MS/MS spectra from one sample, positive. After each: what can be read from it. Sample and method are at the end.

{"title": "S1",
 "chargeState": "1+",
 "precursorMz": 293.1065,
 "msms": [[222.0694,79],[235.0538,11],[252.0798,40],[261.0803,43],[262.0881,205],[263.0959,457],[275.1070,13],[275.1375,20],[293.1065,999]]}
Formula only (level 4): C13H16N4O2S, [M+H]+. RT = 148 s.
Fragment ions: 222.0694 C10H12N3OS+ (loss of C3H5NO); 252.0798 C11H14N3O2S+ (loss of C2H3N); 261.0803 C12H13N4OS+ (loss of CH4O); 262.0881 C12H14N4OS+•; 263.0959 C12H15N4OS+ (loss of CH2O); 293.1065 C13H17N4O2S+ precursor

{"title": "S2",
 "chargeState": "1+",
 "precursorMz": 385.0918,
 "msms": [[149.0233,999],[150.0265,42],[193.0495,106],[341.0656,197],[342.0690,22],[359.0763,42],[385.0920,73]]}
Composition C20H17O8+; not identified further. (p = 0.94). RT = 700 s.
Fragment ions: 149.0233 C8H5O3+; 193.0495 C10H9O4+ (loss of C10H8O4); 341.0656 C18H13O7+ (loss of C2H4O); 359.0763 C18H15O8+ (loss of C2H2); 385.0920 C20H17O8+ precursor

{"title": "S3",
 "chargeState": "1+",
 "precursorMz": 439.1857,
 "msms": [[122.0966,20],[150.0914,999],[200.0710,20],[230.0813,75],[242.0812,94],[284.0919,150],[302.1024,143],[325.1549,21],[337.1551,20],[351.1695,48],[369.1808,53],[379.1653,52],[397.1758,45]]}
Composition C24H27N2O6+; not identified further. (p = 0.95). RT = 750 s.
Fragment ions: 150.0914 C9H12NO+; 230.0813 C13H12NO3+; 242.0812 C14H12NO3+ (loss of C10H15NO3); 284.0919 C16H14NO4+ (loss of C8H13NO2); 302.1024 C16H16NO5+ (loss of C8H11NO); 351.1695 C21H23N2O3+ (loss of C3H4O3); 369.1808 C21H25N2O4+ (loss of C3H2O2); 379.1653 C22H23N2O4+ (loss of C2H4O2); 397.1758 C22H25N2O5+ (loss of C2H2O)

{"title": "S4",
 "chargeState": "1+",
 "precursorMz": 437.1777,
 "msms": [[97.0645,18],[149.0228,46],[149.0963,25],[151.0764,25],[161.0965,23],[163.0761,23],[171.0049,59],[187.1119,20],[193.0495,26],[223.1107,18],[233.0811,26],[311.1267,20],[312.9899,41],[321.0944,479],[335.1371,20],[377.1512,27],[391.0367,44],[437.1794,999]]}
Likely formula C20H30O9 ([M+Na]+, ion C20H30NaO9+). Class: Benzene and substituted derivatives. (p = 0.95). RT = 774 s.
Fragment ions: 149.0228 C8H5O3+; 149.0963 C10H13O+; 161.0965 C11H13O+; 163.0761 C10H11O2+; 187.1119 C13H15O+; 193.0495 C10H9O4+; 233.0811 C13H13O4+; 311.1267 C19H19O4+ (loss of CH11NaO5); 321.0944 C14H18NaO7+ (loss of C6H12O2); 437.1794 C20H30NaO9+ precursor
Structure candidates for C20H30O9 [M+Na]+, most likely first: CCOCCOCCOC(=O)c1ccccc1C(=O)OCCOCCOCCO (in silico) 0.15; CCC(CO)(CO)COC(=O)c1ccccc1C(=O)OCCOCCOCCO 0.15; not listed 0.70

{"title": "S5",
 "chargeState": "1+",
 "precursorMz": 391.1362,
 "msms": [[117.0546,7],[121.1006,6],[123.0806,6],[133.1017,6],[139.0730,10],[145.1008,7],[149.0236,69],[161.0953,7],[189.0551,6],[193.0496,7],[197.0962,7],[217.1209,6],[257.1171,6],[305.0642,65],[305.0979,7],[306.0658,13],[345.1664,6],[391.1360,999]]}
Composition C18H24NaO8+; not identified further. (p = 0.99). RT = 797 s.
Fragment ions: 117.0546 C5H9O3+; 121.1006 C9H13+; 123.0806 C8H11O+; 133.1017 C10H13+; 139.0730 C6H12NaO2+; 145.1008 C11H13+; 149.0236 C8H5O3+; 161.0953 C11H13O+; 189.0551 C11H9O3+; 193.0496 C10H9O4+ (loss of C8H15NaO4); 197.0962 C14H13O+ (loss of C4H11NaO7); 257.1171 C16H17O3+ (loss of C2H7NaO5); 391.1360 C18H24NaO8+ precursor

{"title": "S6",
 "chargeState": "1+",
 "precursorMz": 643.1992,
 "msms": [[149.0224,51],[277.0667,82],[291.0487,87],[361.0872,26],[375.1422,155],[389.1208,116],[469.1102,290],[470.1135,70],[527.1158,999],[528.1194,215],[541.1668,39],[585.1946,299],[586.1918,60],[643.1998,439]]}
Likely formula C30H36O14 ([M+Na]+, ion C30H36NaO14+). (p = 0.91). RT = 860 s.
Fragment ions: 149.0224 C8H5O3+; 291.0487 C14H11O7+; 389.1208 C18H22NaO8+; 469.1102 C22H22NaO10+ (loss of C8H14O4); 527.1158 C24H24NaO12+ (loss of C6H12O2); 643.1998 C30H36NaO14+ precursor

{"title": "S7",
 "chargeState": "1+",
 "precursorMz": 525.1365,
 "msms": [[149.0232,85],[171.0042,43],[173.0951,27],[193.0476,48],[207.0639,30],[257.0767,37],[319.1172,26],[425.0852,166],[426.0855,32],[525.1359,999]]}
Likely formula C25H26O11 ([M+Na]+, ion C25H26NaO11+). (p = 0.91). RT = 864 s.
Fragment ions: 149.0232 C8H5O3+; 173.0951 C12H13O+; 193.0476 C8H10NaO4+; 207.0639 C11H11O4+; 319.1172 C17H19O6+; 525.1359 C25H26NaO11+ precursor

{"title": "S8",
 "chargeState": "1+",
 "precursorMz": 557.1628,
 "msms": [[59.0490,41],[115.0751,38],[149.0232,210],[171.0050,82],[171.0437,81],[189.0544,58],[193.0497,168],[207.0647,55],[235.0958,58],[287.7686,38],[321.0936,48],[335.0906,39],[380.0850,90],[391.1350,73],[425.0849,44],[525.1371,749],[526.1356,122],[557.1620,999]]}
Likely formula C26H30O12 ([M+Na]+, ion C26H30NaO12+). (p = 0.94). RT = 870 s.
Fragment ions: 59.0490 C3H7O+; 115.0751 C6H11O2+; 149.0232 C8H5O3+; 171.0437 C11H7O2+; 189.0544 C11H9O3+; 193.0497 C10H9O4+; 207.0647 C11H11O4+; 235.0958 C13H15O4+; 321.0936 C14H18NaO7+; 335.0906 C20H15O5+; 380.0850 C19H17NaO7+•; 391.1350 C18H24NaO8+ (loss of C8H6O4); 425.0849 C20H18NaO9+ (loss of C6H12O3); 525.1371 C25H26NaO11+ (loss of CH4O); 557.1620 C26H30NaO12+ precursor

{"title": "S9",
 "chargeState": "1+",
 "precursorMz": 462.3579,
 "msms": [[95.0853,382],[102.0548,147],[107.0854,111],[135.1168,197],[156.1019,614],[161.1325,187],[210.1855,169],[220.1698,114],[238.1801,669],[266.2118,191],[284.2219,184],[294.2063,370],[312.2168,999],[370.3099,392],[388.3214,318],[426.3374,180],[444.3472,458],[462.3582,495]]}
Composition C28H48NO4+; not identified further. (p = 0.99). RT = 874 s.
Fragment ions: 95.0853 C7H11+; 102.0548 C4H8NO2+; 107.0854 C8H11+; 135.1168 C10H15+; 156.1019 C8H14NO2+; 161.1325 C12H17+; 210.1855 C13H24NO+; 220.1698 C14H22NO+; 238.1801 C14H24NO2+; 266.2118 C16H28NO2+ (loss of C12H20O2); 284.2219 C16H30NO3+ (loss of C12H18O); 294.2063 C17H28NO3+ (loss of C11H20O); 312.2168 C17H30NO4+ (loss of C11H18); 370.3099 C25H40NO+ (loss of C3H8O3); 388.3214 C25H42NO2+ (loss of C3H6O2); 426.3374 C28H44NO2+ (loss of 2 H2O); 444.3472 C28H46NO3+ (loss of H2O); 462.3582 C28H48NO4+ precursor

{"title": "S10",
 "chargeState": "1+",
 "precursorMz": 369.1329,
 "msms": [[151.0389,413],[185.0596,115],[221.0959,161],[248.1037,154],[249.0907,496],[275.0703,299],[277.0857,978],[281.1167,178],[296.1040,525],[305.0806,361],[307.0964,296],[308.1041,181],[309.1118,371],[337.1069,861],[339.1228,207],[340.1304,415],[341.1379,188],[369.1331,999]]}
Likely formula C21H20O6 ([M+H]+, ion C21H21O6+). (p = 0.97). RT = 910 s.
Fragment ions: 151.0389 C8H7O3+; 185.0596 C12H9O2+ (loss of C9H12O4); 221.0959 C16H13O+ (loss of C5H8O5); 248.1037 C14H16O4+•; 249.0907 C17H13O2+ (loss of C4H8O4); 275.0703 C18H11O3+ (loss of C3H10O3); 277.0857 C18H13O3+ (loss of C3H8O3); 281.1167 C18H17O3+ (loss of C3H4O3); 296.1040 C18H16O4+•; 305.0806 C19H13O4+ (loss of C2H8O2); 307.0964 C19H15O4+ (loss of C2H6O2); 308.1041 C19H16O4+•; 309.1118 C19H17O4+ (loss of C2H4O2); 337.1069 C20H17O5+ (loss of CH4O); 339.1228 C20H19O5+ (loss of CH2O); 340.1304 C20H20O5+•; 341.1379 C20H21O5+ (loss of CO); 369.1331 C21H21O6+ precursor

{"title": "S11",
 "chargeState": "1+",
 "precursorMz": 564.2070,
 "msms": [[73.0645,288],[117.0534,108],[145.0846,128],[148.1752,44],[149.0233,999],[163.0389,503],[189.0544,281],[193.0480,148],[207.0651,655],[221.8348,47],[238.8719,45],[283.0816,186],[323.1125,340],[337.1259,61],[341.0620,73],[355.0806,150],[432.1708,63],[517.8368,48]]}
Likely formula C27H30O12 ([M+NH4]+, ion C27H34NO12+). (p = 0.99). RT = 978 s.
Fragment ions: 73.0645 C4H9O+; 149.0233 C8H5O3+; 163.0389 C9H7O3+; 189.0544 C11H9O3+; 207.0651 C11H11O4+; 283.0816 C13H15O7+; 323.1125 C16H19O7+; 355.0806 C19H15O7+

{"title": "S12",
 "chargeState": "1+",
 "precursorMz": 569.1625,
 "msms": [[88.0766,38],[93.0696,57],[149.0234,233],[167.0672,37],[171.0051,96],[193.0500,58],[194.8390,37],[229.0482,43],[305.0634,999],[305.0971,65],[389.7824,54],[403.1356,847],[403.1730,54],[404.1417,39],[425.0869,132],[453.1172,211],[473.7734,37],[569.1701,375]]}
Likely formula C27H30O12 ([M+Na]+, ion C27H30NaO12+). (p = 0.96). RT = 980 s.
Fragment ions: 93.0696 C7H9+; 149.0234 C8H5O3+; 193.0500 C10H9O4+; 229.0482 C13H9O4+; 305.0634 C13H14NaO7+; 403.1356 C19H24NaO8+ (loss of C8H6O4); 425.0869 C22H17O9+ (loss of C5H13NaO3); 453.1172 C24H21O9+ (loss of C3H9NaO3)

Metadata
Source given for the study: environmental samples
Mass spectrometer: Q Exactive
Preparation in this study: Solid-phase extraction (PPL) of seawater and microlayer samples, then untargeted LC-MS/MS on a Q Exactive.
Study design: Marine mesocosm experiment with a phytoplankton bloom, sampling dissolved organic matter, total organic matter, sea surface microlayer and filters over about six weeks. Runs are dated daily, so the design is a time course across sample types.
Material: dissolved organic matter
Setting: seaspray mesocosm
Extract: solid-phase extraction (PPL)
Data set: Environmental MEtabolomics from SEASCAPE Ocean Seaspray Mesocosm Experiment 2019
